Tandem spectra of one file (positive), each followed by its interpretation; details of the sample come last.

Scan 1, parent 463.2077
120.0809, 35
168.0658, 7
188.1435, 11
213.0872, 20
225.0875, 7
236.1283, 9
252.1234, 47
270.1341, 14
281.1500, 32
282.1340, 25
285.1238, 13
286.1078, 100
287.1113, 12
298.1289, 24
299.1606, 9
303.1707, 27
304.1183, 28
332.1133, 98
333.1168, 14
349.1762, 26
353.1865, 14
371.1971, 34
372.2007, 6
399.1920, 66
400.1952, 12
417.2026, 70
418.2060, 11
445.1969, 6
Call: Ion C23H31N2O8+, likely [M+H]+ of C23H30N2O8; structure open. (p = 0.97). It comes off at 258 s.
Assigned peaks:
445.1969 C23H29N2O7+
417.2026 C22H29N2O6+
399.1920 C22H27N2O5+
371.1971 C21H27N2O4+
353.1865 C21H25N2O3+
349.1762 C18H25N2O5+
332.1133 C17H18NO6+
304.1183 C16H18NO5+
303.1707 C17H23N2O3+
299.1606 C14H23N2O5+
298.1289 C14H20NO6+
286.1078 C16H16NO4+
285.1238 C16H17N2O3+
282.1340 C14H20NO5+
281.1500 C14H21N2O4+
270.1341 C13H20NO5+
252.1234 C13H18NO4+
236.1283 C13H18NO3+
225.0875 C10H13N2O4+
213.0872 C9H13N2O4+
188.1435 C13H18N+
168.0658 C8H10NO3+

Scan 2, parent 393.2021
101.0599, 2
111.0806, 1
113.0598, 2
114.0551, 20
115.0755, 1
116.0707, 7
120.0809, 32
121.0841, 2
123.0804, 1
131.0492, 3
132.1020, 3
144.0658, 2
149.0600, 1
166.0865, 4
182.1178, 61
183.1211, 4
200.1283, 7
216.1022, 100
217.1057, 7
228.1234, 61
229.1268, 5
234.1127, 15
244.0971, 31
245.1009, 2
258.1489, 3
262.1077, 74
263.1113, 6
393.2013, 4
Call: Ion C20H29N2O6+, likely [M+H]+ of C20H28N2O6; structure open. Class: Carboxylic acids and derivatives. (p = 0.99). It comes off at 259 s.
Assigned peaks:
393.2013 C20H29N2O6+ precursor
262.1077 C14H16NO4+
244.0971 C14H14NO3+
234.1127 C13H16NO3+
228.1234 C11H18NO4+
216.1022 C13H14NO2+
200.1283 C10H18NO3+
182.1178 C10H16NO2+
116.0707 C5H10NO2+
114.0551 C5H8NO2+

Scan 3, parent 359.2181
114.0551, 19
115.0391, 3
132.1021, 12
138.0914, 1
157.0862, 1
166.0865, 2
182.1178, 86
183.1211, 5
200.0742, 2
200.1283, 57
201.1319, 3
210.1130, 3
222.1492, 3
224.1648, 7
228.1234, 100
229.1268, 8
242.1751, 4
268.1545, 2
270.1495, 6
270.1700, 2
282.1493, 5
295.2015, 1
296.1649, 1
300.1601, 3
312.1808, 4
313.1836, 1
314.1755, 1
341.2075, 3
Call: Ion C17H31N2O6+, likely [M+H]+ of C17H30N2O6; structure open. (p = 0.97). It comes off at 261 s.
Assigned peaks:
270.1495 C17H20NO2+
242.1751 C13H24NO3+
228.1234 C11H18NO4+
224.1648 C13H22NO2+
200.1283 C10H18NO3+
182.1178 C10H16NO2+
132.1021 C6H14NO2+
114.0551 C5H8NO2+

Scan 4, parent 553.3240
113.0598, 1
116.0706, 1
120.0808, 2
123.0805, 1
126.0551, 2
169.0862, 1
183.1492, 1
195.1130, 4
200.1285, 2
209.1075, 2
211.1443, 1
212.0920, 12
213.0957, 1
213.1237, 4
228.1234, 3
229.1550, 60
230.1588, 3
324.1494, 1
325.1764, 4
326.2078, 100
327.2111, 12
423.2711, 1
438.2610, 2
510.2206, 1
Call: Ion C27H45N4O8+, likely [M+H]+ of C27H44N4O8; structure open. Class: Polypeptides. (p = 0.97). It comes off at 261 s.
Assigned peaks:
326.2078 C16H28N3O4+
229.1550 C11H21N2O3+
213.1237 C10H17N2O3+
212.0920 C10H14NO4+
195.1130 C10H15N2O2+

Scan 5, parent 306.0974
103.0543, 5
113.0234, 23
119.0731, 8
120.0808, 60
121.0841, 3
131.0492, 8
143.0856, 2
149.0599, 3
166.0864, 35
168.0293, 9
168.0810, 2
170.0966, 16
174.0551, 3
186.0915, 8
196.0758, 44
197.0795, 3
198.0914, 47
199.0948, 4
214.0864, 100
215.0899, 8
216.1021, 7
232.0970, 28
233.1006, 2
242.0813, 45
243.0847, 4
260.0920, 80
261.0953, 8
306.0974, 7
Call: Ion formula C15H16NO6+; adduct and structure open. Class: Carboxylic acids and derivatives. (p = 1.00). It comes off at 261 s.
Assigned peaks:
306.0974 C15H16NO6+ precursor
260.0920 C14H14NO4+
242.0813 C14H12NO3+
232.0970 C13H14NO3+
216.1021 C13H14NO2+
214.0864 C13H12NO2+
198.0914 C13H12NO+
196.0758 C13H10NO+
186.0915 C12H12NO+
170.0966 C12H12N+
168.0293 C7H6NO4+
166.0864 C9H12NO2+
131.0492 C9H7O+
113.0234 C5H5O3+
103.0543 C8H7+

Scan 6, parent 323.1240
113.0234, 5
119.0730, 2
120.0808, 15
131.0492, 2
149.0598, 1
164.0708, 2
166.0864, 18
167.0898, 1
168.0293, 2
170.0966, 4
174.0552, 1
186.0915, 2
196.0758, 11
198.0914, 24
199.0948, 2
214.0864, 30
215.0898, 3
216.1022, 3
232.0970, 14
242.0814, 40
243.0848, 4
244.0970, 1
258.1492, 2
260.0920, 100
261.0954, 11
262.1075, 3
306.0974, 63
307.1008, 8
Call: Ion formula C15H19N2O6+; adduct and structure open. Class: Carboxylic acids and derivatives. (p = 1.00). It comes off at 262 s.
Assigned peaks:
306.0974 C15H16NO6+
260.0920 C14H14NO4+
242.0814 C14H12NO3+
232.0970 C13H14NO3+
214.0864 C13H12NO2+
198.0914 C13H12NO+
196.0758 C13H10NO+
166.0864 C9H12NO2+
113.0234 C5H5O3+

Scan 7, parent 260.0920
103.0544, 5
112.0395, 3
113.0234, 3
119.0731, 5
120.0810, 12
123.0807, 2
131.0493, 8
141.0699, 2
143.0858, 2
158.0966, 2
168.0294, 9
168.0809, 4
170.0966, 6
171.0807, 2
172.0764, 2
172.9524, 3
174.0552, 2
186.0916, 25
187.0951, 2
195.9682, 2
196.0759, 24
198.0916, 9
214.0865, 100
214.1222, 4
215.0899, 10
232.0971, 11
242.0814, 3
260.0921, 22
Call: Ion formula C14H14NO4+; adduct and structure open. (p = 1.00). It comes off at 262 s.
Assigned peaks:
260.0921 C14H14NO4+ precursor
232.0971 C13H14NO3+
214.0865 C13H12NO2+
198.0916 C13H12NO+
196.0759 C13H10NO+
186.0916 C12H12NO+
170.0966 C12H12N+
168.0294 C7H6NO4+
131.0493 C9H7O+
103.0544 C8H7+

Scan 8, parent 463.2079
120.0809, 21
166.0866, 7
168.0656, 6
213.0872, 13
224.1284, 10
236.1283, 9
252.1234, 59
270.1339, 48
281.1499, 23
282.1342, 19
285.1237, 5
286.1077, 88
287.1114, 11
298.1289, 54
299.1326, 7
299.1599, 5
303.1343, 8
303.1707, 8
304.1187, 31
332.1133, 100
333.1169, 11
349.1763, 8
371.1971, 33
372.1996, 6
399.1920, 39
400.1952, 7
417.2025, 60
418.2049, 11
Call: Ion C23H31N2O8+, likely [M+H]+ of C23H30N2O8; structure open. (p = 0.95). It comes off at 263 s.
Assigned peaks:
417.2025 C22H29N2O6+
399.1920 C22H27N2O5+
371.1971 C21H27N2O4+
349.1763 C18H25N2O5+
332.1133 C17H18NO6+
304.1187 C16H18NO5+
303.1707 C17H23N2O3+
303.1343 C16H19N2O4+
299.1599 C14H23N2O5+
298.1289 C14H20NO6+
286.1077 C16H16NO4+
285.1237 C16H17N2O3+
282.1342 C14H20NO5+
281.1499 C14H21N2O4+
270.1339 C13H20NO5+
252.1234 C13H18NO4+
236.1283 C13H18NO3+
224.1284 C12H18NO3+
213.0872 C9H13N2O4+
168.0656 C8H10NO3+
166.0866 C9H12NO2+

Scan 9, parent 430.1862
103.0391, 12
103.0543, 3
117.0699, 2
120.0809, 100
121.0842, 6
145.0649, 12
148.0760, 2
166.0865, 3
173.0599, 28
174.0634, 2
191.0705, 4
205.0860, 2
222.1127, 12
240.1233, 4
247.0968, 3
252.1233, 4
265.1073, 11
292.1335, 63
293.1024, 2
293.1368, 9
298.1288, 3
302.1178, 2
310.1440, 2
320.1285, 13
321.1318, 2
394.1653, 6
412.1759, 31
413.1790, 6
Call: Ion C23H28NO7+, likely [M+H]+ of C23H27NO7; structure open. (p = 1.00). It comes off at 265 s.
Assigned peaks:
412.1759 C23H26NO6+
394.1653 C23H24NO5+
320.1285 C20H18NO3+
292.1335 C19H18NO2+
265.1073 C14H17O5+
240.1233 C12H18NO4+
222.1127 C12H16NO3+
173.0599 C11H9O2+
145.0649 C10H9O+
103.0391 C4H7O3+

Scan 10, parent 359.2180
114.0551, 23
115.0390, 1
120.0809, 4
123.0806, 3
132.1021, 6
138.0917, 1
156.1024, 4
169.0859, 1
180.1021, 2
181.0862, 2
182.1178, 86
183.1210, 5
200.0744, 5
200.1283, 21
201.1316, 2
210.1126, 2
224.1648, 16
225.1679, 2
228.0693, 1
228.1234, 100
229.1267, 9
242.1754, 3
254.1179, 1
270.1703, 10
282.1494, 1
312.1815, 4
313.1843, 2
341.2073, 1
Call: Ion C17H31N2O6+, likely [M+H]+ of C17H30N2O6; structure open. (p = 0.96). It comes off at 266 s.
Assigned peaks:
312.1815 C16H26NO5+
270.1703 C14H24NO4+
228.1234 C11H18NO4+
224.1648 C13H22NO2+
200.1283 C10H18NO3+
182.1178 C10H16NO2+
156.1024 C8H14NO2+
132.1021 C6H14NO2+
114.0551 C5H8NO2+

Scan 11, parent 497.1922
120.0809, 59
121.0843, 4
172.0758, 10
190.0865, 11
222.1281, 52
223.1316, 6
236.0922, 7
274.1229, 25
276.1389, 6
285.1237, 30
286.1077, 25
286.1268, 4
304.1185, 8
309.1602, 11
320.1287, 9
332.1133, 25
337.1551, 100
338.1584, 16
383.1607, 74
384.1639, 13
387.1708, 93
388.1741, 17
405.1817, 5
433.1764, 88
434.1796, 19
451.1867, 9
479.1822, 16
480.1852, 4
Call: Ion C26H29N2O8+, likely [M+H]+ of C26H28N2O8; structure open. (p = 0.95). It comes off at 266 s.
Assigned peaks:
479.1822 C26H27N2O7+
451.1867 C25H27N2O6+
433.1764 C25H25N2O5+
405.1817 C24H25N2O4+
387.1708 C24H23N2O3+
383.1607 C21H23N2O5+
337.1551 C20H21N2O3+
332.1133 C17H18NO6+
320.1287 C20H18NO3+
309.1602 C19H21N2O2+
304.1185 C16H18NO5+
286.1077 C16H16NO4+
285.1237 C16H17N2O3+
276.1389 C19H18NO+
274.1229 C19H16NO+
236.0922 C12H14NO4+
222.1281 C16H16N+
190.0865 C11H12NO2+
172.0758 C11H10NO+

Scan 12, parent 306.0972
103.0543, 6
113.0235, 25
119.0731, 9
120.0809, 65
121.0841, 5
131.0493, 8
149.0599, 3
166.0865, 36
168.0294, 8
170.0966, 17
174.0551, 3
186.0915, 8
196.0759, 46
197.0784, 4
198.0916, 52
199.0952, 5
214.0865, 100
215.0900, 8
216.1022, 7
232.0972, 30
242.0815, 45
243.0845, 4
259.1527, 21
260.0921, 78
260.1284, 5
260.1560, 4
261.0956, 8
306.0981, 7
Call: Ion C15H16NO6+, likely [M+H]+ of C15H15NO6; structure open. (p = 0.92). It comes off at 267 s.
Assigned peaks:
306.0981 C15H16NO6+ precursor
260.0921 C14H14NO4+
242.0815 C14H12NO3+
232.0972 C13H14NO3+
216.1022 C13H14NO2+
214.0865 C13H12NO2+
198.0916 C13H12NO+
196.0759 C13H10NO+
186.0915 C12H12NO+
170.0966 C12H12N+
168.0294 C7H6NO4+
166.0865 C9H12NO2+
131.0493 C9H7O+
113.0235 C5H5O3+
103.0543 C8H7+

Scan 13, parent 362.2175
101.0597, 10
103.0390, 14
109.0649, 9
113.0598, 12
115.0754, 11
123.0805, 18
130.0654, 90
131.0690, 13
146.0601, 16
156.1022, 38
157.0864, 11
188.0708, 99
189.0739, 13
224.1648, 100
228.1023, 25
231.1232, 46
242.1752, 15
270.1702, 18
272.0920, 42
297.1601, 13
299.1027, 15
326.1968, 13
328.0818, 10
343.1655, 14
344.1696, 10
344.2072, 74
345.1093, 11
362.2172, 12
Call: Ion C17H32NO7+, likely [M+H]+ of C17H31NO7; structure open. (p = 0.98). It comes off at 268 s.
Assigned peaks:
362.2172 C17H32NO7+ precursor
344.2072 C17H30NO6+
326.1968 C17H28NO5+
270.1702 C14H24NO4+
242.1752 C13H24NO3+
231.1232 C11H19O5+
224.1648 C13H22NO2+
188.0708 C11H10NO2+
157.0864 C8H13O3+
156.1022 C8H14NO2+
146.0601 C9H8NO+
130.0654 C9H8N+
123.0805 C8H11O+
115.0754 C6H11O2+
113.0598 C6H9O2+
109.0649 C7H9O+
103.0390 C4H7O3+
101.0597 C5H9O2+

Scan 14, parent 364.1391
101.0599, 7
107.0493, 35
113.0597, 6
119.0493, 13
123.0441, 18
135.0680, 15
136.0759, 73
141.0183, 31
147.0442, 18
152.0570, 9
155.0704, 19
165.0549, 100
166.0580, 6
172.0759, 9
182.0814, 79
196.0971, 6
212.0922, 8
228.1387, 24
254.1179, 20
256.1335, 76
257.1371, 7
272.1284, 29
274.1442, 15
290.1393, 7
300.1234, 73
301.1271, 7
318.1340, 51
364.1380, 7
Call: Ion formula C18H22NO7+; adduct and structure open. (p = 1.00). It comes off at 269 s.
Assigned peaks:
364.1380 C18H22NO7+ precursor
318.1340 C17H20NO5+
300.1234 C17H18NO4+
290.1393 C16H20NO4+
274.1442 C16H20NO3+
272.1284 C16H18NO3+
256.1335 C16H18NO2+
254.1179 C16H16NO2+
228.1387 C15H18NO+
212.0922 C10H14NO4+
196.0971 C10H14NO3+
182.0814 C9H12NO3+
172.0759 C11H10NO+
165.0549 C9H9O3+
155.0704 C8H11O3+
147.0442 C9H7O2+
141.0183 C6H5O4+
136.0759 C8H10NO+
135.0680 C8H9NO+•
123.0441 C7H7O2+
119.0493 C8H7O+
113.0597 C6H9O2+
107.0493 C7H7O+
101.0599 C5H9O2+

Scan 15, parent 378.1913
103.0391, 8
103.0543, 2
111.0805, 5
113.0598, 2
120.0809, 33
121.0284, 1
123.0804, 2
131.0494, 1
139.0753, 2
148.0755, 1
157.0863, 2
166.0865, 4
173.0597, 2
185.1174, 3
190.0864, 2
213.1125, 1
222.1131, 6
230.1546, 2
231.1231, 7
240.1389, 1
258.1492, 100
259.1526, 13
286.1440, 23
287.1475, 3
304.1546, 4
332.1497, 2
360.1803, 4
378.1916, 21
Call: Ion formula C20H28NO6+; adduct and structure open. (p = 0.99). It comes off at 269 s.
Assigned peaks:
378.1916 C20H28NO6+ precursor
304.1546 C17H22NO4+
286.1440 C17H20NO3+
258.1492 C16H20NO2+
231.1231 C11H19O5+
222.1131 C12H16NO3+
166.0865 C9H12NO2+
111.0805 C7H11O+
103.0391 C4H7O3+

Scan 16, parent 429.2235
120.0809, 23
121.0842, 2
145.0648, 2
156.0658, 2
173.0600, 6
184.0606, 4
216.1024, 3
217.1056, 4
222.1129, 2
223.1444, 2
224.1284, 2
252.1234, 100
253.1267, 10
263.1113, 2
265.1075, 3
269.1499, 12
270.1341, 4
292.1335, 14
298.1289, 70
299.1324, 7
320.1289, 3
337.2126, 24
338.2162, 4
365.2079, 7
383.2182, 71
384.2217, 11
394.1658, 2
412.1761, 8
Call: Ion C20H33N2O8+, likely [M+H]+ of C20H32N2O8; structure open. Class: Carboxylic acids and derivatives. (p = 0.88). It comes off at 270 s.
Assigned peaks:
383.2182 C19H31N2O6+
365.2079 C19H29N2O5+
337.2126 C18H29N2O4+
298.1289 C14H20NO6+
269.1499 C13H21N2O4+
252.1234 C13H18NO4+
173.0600 C11H9O2+

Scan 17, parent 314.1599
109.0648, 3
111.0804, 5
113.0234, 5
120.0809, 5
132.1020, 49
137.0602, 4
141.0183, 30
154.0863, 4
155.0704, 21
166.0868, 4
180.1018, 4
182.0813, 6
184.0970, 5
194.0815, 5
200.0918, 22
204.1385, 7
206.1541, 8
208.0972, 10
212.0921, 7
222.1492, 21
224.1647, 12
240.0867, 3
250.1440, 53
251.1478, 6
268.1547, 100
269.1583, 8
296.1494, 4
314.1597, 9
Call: Ion C15H24NO6+, likely [M+H]+ of C15H23NO6; structure open. Class: Carboxylic acids and derivatives. (p = 0.98). It comes off at 270 s.
Assigned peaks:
314.1597 C15H24NO6+ precursor
268.1547 C14H22NO4+
250.1440 C14H20NO3+
224.1647 C13H22NO2+
222.1492 C13H20NO2+
212.0921 C10H14NO4+
208.0972 C11H14NO3+
206.1541 C13H20NO+
204.1385 C13H18NO+
200.0918 C9H14NO4+
194.0815 C10H12NO3+
184.0970 C9H14NO3+
182.0813 C9H12NO3+
166.0868 C9H12NO2+
155.0704 C8H11O3+
154.0863 C8H12NO2+
141.0183 C6H5O4+
137.0602 C8H9O2+
132.1020 C6H14NO2+
113.0234 C5H5O3+
111.0804 C7H11O+

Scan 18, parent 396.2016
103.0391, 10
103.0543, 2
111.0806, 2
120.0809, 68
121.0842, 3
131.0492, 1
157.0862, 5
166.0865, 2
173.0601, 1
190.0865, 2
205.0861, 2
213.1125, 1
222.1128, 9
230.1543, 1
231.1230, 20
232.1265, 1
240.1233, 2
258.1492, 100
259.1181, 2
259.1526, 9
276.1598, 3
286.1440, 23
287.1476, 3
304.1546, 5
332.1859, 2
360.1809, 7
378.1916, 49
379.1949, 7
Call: Ion C20H30NO7+, likely [M+H]+ of C20H29NO7; structure open. (p = 1.00). It comes off at 271 s.
Assigned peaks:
378.1916 C20H28NO6+
360.1809 C20H26NO5+
304.1546 C17H22NO4+
286.1440 C17H20NO3+
258.1492 C16H20NO2+
231.1230 C11H19O5+
222.1128 C12H16NO3+
157.0862 C8H13O3+
103.0391 C4H7O3+

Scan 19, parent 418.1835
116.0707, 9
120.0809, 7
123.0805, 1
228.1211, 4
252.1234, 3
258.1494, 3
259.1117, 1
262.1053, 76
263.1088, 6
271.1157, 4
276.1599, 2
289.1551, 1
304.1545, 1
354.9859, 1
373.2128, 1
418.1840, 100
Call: Ion C20H29NNaO7+, likely [M+Na]+ of C20H29NO7; structure open. This ion alone may not settle the call. (p = 0.93). It comes off at 271 s.
Assigned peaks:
418.1840 C20H29NNaO7+ precursor
271.1157 C11H20NaO6+
262.1053 C12H17NNaO4+
228.1211 C9H19NNaO4+
116.0707 C5H10NO2+

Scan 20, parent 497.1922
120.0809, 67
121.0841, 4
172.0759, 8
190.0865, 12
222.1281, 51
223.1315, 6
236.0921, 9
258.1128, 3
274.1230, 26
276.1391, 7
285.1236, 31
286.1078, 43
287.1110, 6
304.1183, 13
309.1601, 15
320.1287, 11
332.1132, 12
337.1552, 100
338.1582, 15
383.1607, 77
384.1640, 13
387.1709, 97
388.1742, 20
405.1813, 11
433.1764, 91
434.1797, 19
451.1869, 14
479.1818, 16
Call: Ion C26H29N2O8+, likely [M+H]+ of C26H28N2O8; structure open. Class: Carboxylic acids and derivatives. (p = 0.94). It comes off at 271 s.
Assigned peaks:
479.1818 C26H27N2O7+
451.1869 C25H27N2O6+
433.1764 C25H25N2O5+
405.1813 C24H25N2O4+
387.1709 C24H23N2O3+
383.1607 C21H23N2O5+
337.1552 C20H21N2O3+
332.1132 C17H18NO6+
320.1287 C20H18NO3+
309.1601 C19H21N2O2+
304.1183 C16H18NO5+
286.1078 C16H16NO4+
285.1236 C16H17N2O3+
276.1391 C19H18NO+
274.1230 C19H16NO+
236.0921 C12H14NO4+
222.1281 C16H16N+
190.0865 C11H12NO2+
172.0759 C11H10NO+

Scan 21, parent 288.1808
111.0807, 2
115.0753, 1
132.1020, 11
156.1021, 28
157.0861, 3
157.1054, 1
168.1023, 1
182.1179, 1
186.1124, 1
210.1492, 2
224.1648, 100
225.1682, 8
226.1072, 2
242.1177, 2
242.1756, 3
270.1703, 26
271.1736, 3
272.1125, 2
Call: Ion C14H26NO5+, likely [M+H]+ of C14H25NO5; structure open. Class: Carboxylic acids and derivatives. (p = 0.99). It comes off at 272 s.
Assigned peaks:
270.1703 C14H24NO4+
224.1648 C13H22NO2+
156.1021 C8H14NO2+
132.1020 C6H14NO2+

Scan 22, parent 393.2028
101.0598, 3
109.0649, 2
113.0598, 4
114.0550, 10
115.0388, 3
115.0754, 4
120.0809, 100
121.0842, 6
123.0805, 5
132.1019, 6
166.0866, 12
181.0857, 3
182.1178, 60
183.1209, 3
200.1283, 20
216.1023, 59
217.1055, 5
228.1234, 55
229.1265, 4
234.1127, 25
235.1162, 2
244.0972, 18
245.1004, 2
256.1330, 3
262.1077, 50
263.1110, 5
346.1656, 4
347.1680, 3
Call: Ion C20H29N2O6+, likely [M+H]+ of C20H28N2O6; structure open. (p = 0.98). It comes off at 273 s.
Assigned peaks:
346.1656 C19H24NO5+
262.1077 C14H16NO4+
244.0972 C14H14NO3+
234.1127 C13H16NO3+
228.1234 C11H18NO4+
216.1023 C13H14NO2+
200.1283 C10H18NO3+
182.1178 C10H16NO2+
166.0866 C9H12NO2+
132.1019 C6H14NO2+
123.0805 C8H11O+
114.0550 C5H8NO2+
113.0598 C6H9O2+

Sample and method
Organism: Bradyrhizobium sp. CF659
Acquired on: Q Exactive
Run details: strain: Bradyrhizobium sp. CF659; method: C18 reverse phase, positive mode, Q Exactive; material: culture supernatant; medium: R2A; extract: methanol-water (1:1)
Dataset: Populus trees 153 microbial isolates
